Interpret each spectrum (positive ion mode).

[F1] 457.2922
>20%:
353.2476, 371.2582, 397.2715 [C24H38NaO3+ (loss of C2H4O2)], 398.2748, 457.2915 [precursor]
<20%:
71.0876, 85.1032, 89.0618, 121.0654 [C8H9O+], 133.0864, 135.0810 [C9H11O+], 229.1584, 239.1065 [C16H15O2+], 335.2369, 354.2510, 372.2616, 399.2779, 417.0956
Identity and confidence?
C26H42NaO5+; most likely C26H42O5 as [M+Na]+. No structure assigned. (p = 0.91). Eluted at 14.7 min.

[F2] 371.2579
>20%:
353.2474 [C24H33O2+ (loss of H2O)], 371.2579 [precursor]
<20%:
73.0294 [C3H5O2+], 89.0606, 91.0587, 107.0859 [C8H11+], 121.1016 [C9H13+], 133.0862, 211.1490 [C16H19+], 229.1592 [C16H21O+], 240.2683, 245.1540 [C16H21O2+], 283.2631, 285.0089, 335.2373 [C24H31O+ (loss of 2 H2O)], 337.2531, 354.2443, 355.2625
What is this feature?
The ion is C24H35O3+. Likely class: Steroids and steroid derivatives. Possibly formed in the source. (p = 1.00). Eluted at 14.7 min.

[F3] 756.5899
>20%:
81.0708 [C6H9+], 83.0864 [C6H11+], 95.0863 [C7H11+], 367.3206 [C23H43O3+], 368.3239
<20%:
57.0710 [C4H9+], 67.0552 [C5H7+], 69.0709 [C5H9+], 71.0865 [C5H11+], 85.1020 [C6H13+], 93.0708 [C7H9+], 97.1019 [C7H13+], 109.1017 [C8H13+], 121.1016 [C9H13+], 123.1173 [C9H15+], 135.1172 [C10H15+], 292.2996, 390.2766 [C20H41NO4P+]
Which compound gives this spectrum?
C43H83NO7P+; most likely C43H82NO7P as [M+H]+. No structure assigned. Likely class: Glycerophospholipids. (p = 0.98). Eluted at 14.7 min.

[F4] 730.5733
>20%:
69.0709 [C5H9+], 81.0708 [C6H9+], 83.0864 [C6H11+], 95.0864 [C7H11+], 97.1020 [C7H13+], 339.2897 [C21H39O3+], 340.2930, 367.3206 [C23H43O3+]
<20%:
57.0710 [C4H9+], 67.0553 [C5H7+], 71.0866 [C5H11+], 97.0656 [C6H9O+], 109.1017 [C8H13+], 121.1016 [C9H13+], 135.1173 [C10H15+], 294.3159 [C20H40N+], 368.3239, 392.2916
What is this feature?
The ion is C41H81NO7P+. Likely class: Glycerophospholipids. (p = 1.00). Eluted at 14.8 min.

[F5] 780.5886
>20%:
57.0346 [C3H5O+], 57.0710 [C4H9+], 67.0553 [C5H7+], 69.0709 [C5H9+], 71.0866 [C5H11+], 79.0551 [C6H7+], 81.0708 [C6H9+], 85.1019 [C6H13+], 93.0707 [C7H9+], 95.0863 [C7H11+], 107.0864 [C8H11+], 109.1018 [C8H13+], 119.0860 [C9H11+], 121.1016 [C9H13+], 294.3159 [C20H40N+], 389.3049 [C25H41O3+], 390.3088, 392.2920 [C24H40O4+•]
What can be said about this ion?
The ion is C45H83NO7P+. Likely class: Glycerophospholipids. (p = 0.96). Eluted at 14.8 min.

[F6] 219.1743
>20%:
205.1591 [C14H21O+ (loss of CH2)], 219.1746 [precursor]
<20%:
57.0710 [C4H9+], 73.0655 [C4H9O+], 101.0603, 119.0857 [C9H11+], 121.0288, 133.1017 [C10H13+ (loss of C5H10O)], 135.1173 [C10H15+ (loss of C5H8O)], 145.0502, 159.1170 [C12H15+ (loss of C3H8O)], 160.1202, 161.1328 [C12H17+ (loss of C3H6O)], 163.1116 [C11H15O+ (loss of C4H8)], 175.1483 [C13H19+ (loss of C2H4O)], 177.1275 [C12H17O+ (loss of C3H6)], 203.1437 [C14H19O+ (loss of CH4)], 206.1628
What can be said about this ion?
The ion is C15H23O+. (p = 1.00). Eluted at 14.8 min.
Candidates for C15H24O2 [M+H-H2O]+, with the chance of each: 2,6-di-tert-butyl-4-methoxyphenol, COc1cc(C(C)(C)C)c(O)c(C(C)(C)C)c1: 0.12; 3,5-Di-tert-butyl-4-hydroxybenzyl alcohol, CC(C)(C)c1cc(CO)cc(C(C)(C)C)c1O: 0.10; not listed: 0.78

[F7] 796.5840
>20%:
57.0710 [C4H9+], 67.0553 [C5H7+], 69.0709 [C5H9+], 71.0866 [C5H11+], 81.0708 [C6H9+], 83.0864 [C6H11+], 85.1021 [C6H13+], 91.0551 [C7H7+], 93.0708 [C7H9+], 95.0863 [C7H11+], 97.1019 [C7H13+], 105.0706 [C8H9+], 109.1018 [C8H13+], 119.0861 [C9H11+], 135.0807 [C9H11O+], 655.5665 [C43H75O4+], 656.5681, 657.5790
What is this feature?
Level 3: PE 40:4 | C45H82NO8P | [M+H]+. Eluted at 14.9 min.

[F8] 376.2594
>20%:
376.2596 [precursor]
<20%:
57.0715, 69.0709 [C5H9+], 73.0659 [C4H9O+], 83.0864 [C6H11+], 100.1129 [C6H14N+], 101.0604 [C5H9O2+], 109.1016 [C8H13+], 115.0759 [C6H11O2+], 135.1170 [C10H15+], 209.1292 [C11H17N2O2+], 292.2025 [C16H26N3O2+ (loss of C5H8O)], 293.1859 [C16H25N2O3+ (loss of C5H9N)], 302.1867 [C17H24N3O2+ (loss of C4H10O)], 303.1863, 318.1495, 339.2699, 358.2473
Which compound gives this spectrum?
C21H34N3O3+; most likely C21H33N3O3 as [M+H]+. No structure assigned. (p = 0.81). Eluted at 14.9 min.
Candidates for C21H33N3O3 [M+H]+, with the chance of each: CC(C)(C)C(=O)Nc1cc(NC(=O)C(C)(C)C)cc(NC(=O)C(C)(C)C)c1: 0.36; not listed: 0.64

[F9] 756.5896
>20%:
81.0708 [C6H9+], 95.0864 [C7H11+], 367.3207 [C23H43O3+], 368.3243
<20%:
57.0711 [C4H9+], 67.0553 [C5H7+], 69.0710 [C5H9+], 71.0866 [C5H11+], 83.0864 [C6H11+], 93.0708 [C7H9+], 97.1020 [C7H13+], 109.1018 [C8H13+], 111.1174 [C8H15+], 121.1016 [C9H13+], 123.1173 [C9H15+], 135.1172 [C10H15+], 292.3000 [C20H38N+], 390.2765 [C20H41NO4P+]
Identity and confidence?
C43H83NO7P+; most likely C43H82NO7P as [M+H]+. No structure assigned. Likely class: Glycerophospholipids. (p = 0.98). Eluted at 14.9 min.

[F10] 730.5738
>20%:
69.0710 [C5H9+], 81.0708 [C6H9+], 83.0864 [C6H11+], 95.0864 [C7H11+], 97.1020 [C7H13+], 339.2897 [C21H39O3+], 340.2931, 367.3206 [C23H43O3+]
<20%:
57.0710 [C4H9+], 67.0553 [C5H7+], 71.0865 [C5H11+], 97.0655 [C6H9O+], 109.1018 [C8H13+], 121.1016 [C9H13+], 135.1172 [C10H15+], 294.3163 [C20H40N+], 368.3241, 392.2927 [C20H43NO4P+]
What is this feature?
The ion is C41H81NO7P+. Likely class: Glycerophospholipids. (p = 1.00). Eluted at 15.0 min.

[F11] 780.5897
>20%:
57.0347 [C3H5O+], 57.0710 [C4H9+], 67.0553 [C5H7+], 69.0709 [C5H9+], 71.0866 [C5H11+], 79.0553 [C6H7+], 81.0708 [C6H9+], 83.0865 [C6H11+], 85.1020 [C6H13+], 91.0550 [C7H7+], 93.0707 [C7H9+], 95.0863 [C7H11+], 107.0862 [C8H11+], 109.1018 [C8H13+], 121.1016 [C9H13+], 294.3160 [C20H40N+], 389.3051 [C25H41O3+], 390.3090
Which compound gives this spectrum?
The ion is C45H83NO7P+. Likely class: Glycerophospholipids. (p = 0.96). Eluted at 15.0 min.

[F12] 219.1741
>20%:
205.1592 [C14H21O+ (loss of CH2)], 219.1747 [precursor]
<20%:
57.0710 [C4H9+], 73.0657 [C4H9O+], 101.0604, 105.0703 [C8H9+], 119.0858 [C9H11+], 121.0288, 121.0654 [C8H9O+ (loss of C7H14)], 134.9561, 150.9510, 159.1171 [C12H15+ (loss of C3H8O)], 160.1201, 161.1326 [C12H17+ (loss of C3H6O)], 163.1125 [C11H15O+ (loss of C4H8)], 177.1281 [C12H17O+ (loss of C3H6)], 203.1437 [C14H19O+ (loss of CH4)], 206.1623
What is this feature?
The ion is C15H23O+. (p = 1.00). Eluted at 15.0 min.
Candidates for C15H24O2 [M+H-H2O]+, with the chance of each: 2,6-di-tert-butyl-4-methoxyphenol, COc1cc(C(C)(C)C)c(O)c(C(C)(C)C)c1: 0.12; 3,5-Di-tert-butyl-4-hydroxybenzyl alcohol, CC(C)(C)c1cc(CO)cc(C(C)(C)C)c1O: 0.10; not listed: 0.78

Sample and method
Species: Fusarium fujikuroi
MS platform: Q Exactive
Study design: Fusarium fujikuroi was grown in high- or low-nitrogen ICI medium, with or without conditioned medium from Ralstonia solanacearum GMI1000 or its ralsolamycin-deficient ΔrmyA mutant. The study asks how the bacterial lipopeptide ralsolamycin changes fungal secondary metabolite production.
This injection: material: culture extract; medium: low-nitrogen ICI medium (6 mM NH4NO3); treatment: conditioned medium of R. solanacearum ΔrmyA mutant (no ralsolamycin)
Data set: Fusarium
